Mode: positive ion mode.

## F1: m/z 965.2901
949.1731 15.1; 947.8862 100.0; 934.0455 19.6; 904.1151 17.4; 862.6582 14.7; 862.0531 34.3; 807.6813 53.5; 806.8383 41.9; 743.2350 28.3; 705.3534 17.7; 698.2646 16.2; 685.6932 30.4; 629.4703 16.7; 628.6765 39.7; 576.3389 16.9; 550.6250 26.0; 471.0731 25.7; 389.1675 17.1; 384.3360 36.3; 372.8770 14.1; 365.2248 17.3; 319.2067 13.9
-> Unassigned. Observed at 51.2 min.

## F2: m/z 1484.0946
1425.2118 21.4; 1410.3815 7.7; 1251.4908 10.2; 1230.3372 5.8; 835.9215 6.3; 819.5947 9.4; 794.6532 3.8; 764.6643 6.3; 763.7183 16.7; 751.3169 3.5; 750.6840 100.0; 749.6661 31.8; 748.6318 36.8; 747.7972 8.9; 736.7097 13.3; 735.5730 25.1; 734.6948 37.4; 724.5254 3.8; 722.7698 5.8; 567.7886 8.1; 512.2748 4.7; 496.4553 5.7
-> No confident match or formula. Observed at 53.6 min.

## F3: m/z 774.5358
390.2746 15.3 [C20H41NO4P+]; 385.2717 60.0; 310.3086 1.7; 292.2982 11.0 [C20H38N+]; 186.0767 5.7; 185.0759 17.9; 184.0722 100.0 [C5H15NO4P+]; 159.1156 2.4; 147.1163 2.5; 145.1005 3.2; 133.1005 4.0 [C10H13+]; 131.0848 4.4 [C10H11+]; 124.9992 3.0; 121.1005 3.4; 119.0849 5.9 [C9H11+]; 117.0693 2.6; 109.1007 2.2; 107.0851 3.8; 105.0694 4.2 [C8H9+]; 95.0852 3.7; 93.0695 5.8 [C7H9+]; 91.0538 5.6 [C7H7+]
-> Ion formula C45H77NO7P+; adduct and structure open. Likely class: Glycerophospholipids. Observed at 52.7 min.

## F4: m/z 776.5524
390.2753 25.1 [C20H41NO4P+]; 389.3036 38.3 [C25H41O3+]; 388.2599 6.5; 387.2879 100.0 [C25H39O3+]; 292.2988 20.1 [C20H38N+]; 290.2832 4.3 [C20H36N+]; 184.0725 50.1 [C5H15NO4P+]; 159.1162 4.1 [C12H15+]; 147.1163 4.8 [C11H15+]; 145.1006 6.1 [C11H13+]; 135.1164 6.2 [C10H15+]; 133.1007 10.3 [C10H13+]; 131.0851 8.1 [C10H11+]; 121.1008 10.6 [C9H13+]; 119.0852 10.9 [C9H11+]; 117.0695 5.3 [C9H9+]; 109.1009 7.7 [C8H13+]; 107.0852 10.5 [C8H11+]; 105.0696 9.9 [C8H9+]; 95.0853 14.7 [C7H11+]; 93.0696 13.3 [C7H9+]; 91.0540 10.6 [C7H7+]
-> Ion formula C45H79NO7P+; adduct and structure open. Likely class: Glycerophospholipids. Observed at 53.0 min.

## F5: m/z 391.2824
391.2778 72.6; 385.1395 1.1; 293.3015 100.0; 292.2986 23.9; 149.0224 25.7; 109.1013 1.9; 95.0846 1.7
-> No annotation. Observed at 51.7 min.

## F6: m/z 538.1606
521.7394 5.2; 521.1349 100.0 [C17H26N6O11P+ (NH3 lost)]; 505.8336 2.6; 505.1717 40.1; 504.3167 3.1; 283.0951 14.4; 282.0841 5.6; 281.0870 10.2
-> The ion is best explained as C17H29N7O11P+. Observed at 51.9 min.

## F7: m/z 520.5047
520.5064 1.2 [precursor]; 502.4962 1.4; 282.2780 19.1 [C18H36NO+]; 264.2675 100.0 [C18H34N+]; 256.2624 2.0; 252.2674 12.6 [C17H34N+]
-> Fragments are those of a ceramide. Mass fits Cer 18:1;O2/16:0, C34H67NO3, as [M+H-H2O]+. Observed at 53.1 min.

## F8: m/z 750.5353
390.2750 35.0 [C20H41NO4P+]; 387.2876 100.0 [C25H39O3+]; 364.2593 21.6 [C18H39NO4P+]; 361.2721 78.2 [C23H37O3+]; 292.2986 19.8 [C20H38N+]; 269.2250 8.0 [C20H29+]; 266.2831 15.2 [C18H36N+]; 203.1783 17.9 [C15H23+]; 184.0723 48.4 [C5H15NO4P+]; 147.1161 9.8 [C11H15+]; 133.1006 16.0 [C10H13+]; 131.0850 11.2 [C10H11+]; 129.0541 11.6 [C6H9O3+]; 121.1007 13.2 [C9H13+]; 119.0850 20.0 [C9H11+]; 117.0694 8.4 [C9H9+]; 109.1008 8.4 [C8H13+]; 107.0852 13.0 [C8H11+]; 105.0695 13.2 [C8H9+]; 95.0852 17.0 [C7H11+]; 93.0696 14.4 [C7H9+]; 91.0539 14.7 [C7H7+]
-> Ion formula C43H77NO7P+; adduct and structure open. Likely class: Glycerophospholipids. Observed at 53.3 min.

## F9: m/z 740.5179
599.5002 100.0 [C39H67O4+]; 367.2826 2.8; 361.2719 1.7; 330.2779 4.7 [C22H36NO+]; 313.2723 54.7 [C19H37O3+]; 282.2781 1.6; 269.2251 2.7; 239.2358 3.8; 203.1784 7.1 [C15H23+]; 184.0723 10.9 [C5H15NO4P+]; 171.1160 1.5; 147.1165 1.6; 133.1004 3.0; 131.0849 2.2; 123.1161 2.5; 121.1007 1.9; 119.0849 4.8 [C9H11+]; 117.0694 1.7; 109.1007 3.1; 105.0695 2.9; 95.0852 5.2 [C7H11+]; 91.0540 2.2
-> Ion formula C41H75NO8P+; adduct and structure open. Likely class: Glycerophospholipids. Observed at 52.0 min.

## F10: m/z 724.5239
364.2592 41.4 [C18H39NO4P+]; 361.2720 100.0 [C23H37O3+]; 269.2251 9.2 [C20H29+]; 266.2830 31.8 [C18H36N+]; 203.1783 22.2 [C15H23+]; 171.1158 7.0 [C13H15+]; 157.1004 6.8 [C12H13+]; 147.1161 6.4 [C11H15+]; 145.1003 5.1 [C11H13+]; 135.1161 5.5 [C10H15+]; 133.1005 12.1 [C10H13+]; 131.0849 7.6 [C10H11+]; 129.0541 15.0 [C6H9O3+]; 121.1006 10.2 [C9H13+]; 119.0850 18.3 [C9H11+]; 117.0694 7.0 [C9H9+]; 109.1008 5.6 [C8H13+]; 107.0850 7.7 [C8H11+]; 105.0695 10.8 [C8H9+]; 95.0852 11.9 [C7H11+]; 93.0696 9.6 [C7H9+]; 91.0539 10.6 [C7H7+]
-> Ion formula C41H75NO7P+; adduct and structure open. Likely class: Glycerophospholipids. Observed at 53.1 min.

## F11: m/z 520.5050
520.5063 2.1 [precursor]; 503.4995 2.0; 502.4959 1.9; 283.2812 10.8; 282.2780 24.5 [C18H36NO+]; 265.2708 52.7; 264.2675 100.0 [C18H34N+]; 257.2661 1.3; 256.2623 3.7; 253.2708 6.8; 252.2673 14.3 [C17H34N+]; 135.1161 1.5; 121.1008 1.9; 109.1008 1.5; 95.0852 1.8
-> Head-group and chain ions give ceramide: Cer 18:1;O2/16:0, C34H67NO3, [M+H-H2O]+. Observed at 52.9 min.

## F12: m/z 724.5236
364.2594 45.6 [C18H39NO4P+]; 361.2722 100.0 [C23H37O3+]; 269.2253 10.0 [C20H29+]; 266.2831 33.2 [C18H36N+]; 203.1784 22.2 [C15H23+]; 171.1158 5.9 [C13H15+]; 161.1317 5.4 [C12H17+]; 157.1005 6.8 [C12H13+]; 147.1162 6.5 [C11H15+]; 145.1004 5.2 [C11H13+]; 133.1006 13.5 [C10H13+]; 131.0848 8.5 [C10H11+]; 129.0541 14.8 [C6H9O3+]; 121.1007 10.3 [C9H13+]; 119.0851 19.3 [C9H11+]; 117.0695 6.6 [C9H9+]; 109.1008 6.8 [C8H13+]; 107.0852 8.6 [C8H11+]; 105.0695 11.1 [C8H9+]; 95.0853 11.5 [C7H11+]; 93.0696 10.4 [C7H9+]; 91.0539 10.2 [C7H7+]
-> Ion formula C41H75NO7P+; adduct and structure open. Likely class: Glycerophospholipids. Observed at 52.1 min.

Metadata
Organism: Mus musculus
Instrument: LTQ Orbitrap Velos Pro
Study design: Lipidomics of mouse lung after infection with wild-type or mutant H7N9 influenza virus, compared with mock inoculation. Lungs were collected at 1, 2, 4 and 7 days after infection with about 5 biological replicates per group.
Sample metadata: material: lung; method: lipidomics LC-MS/MS positive mode, LTQ Orbitrap Velos Pro; time: 2 days
Study: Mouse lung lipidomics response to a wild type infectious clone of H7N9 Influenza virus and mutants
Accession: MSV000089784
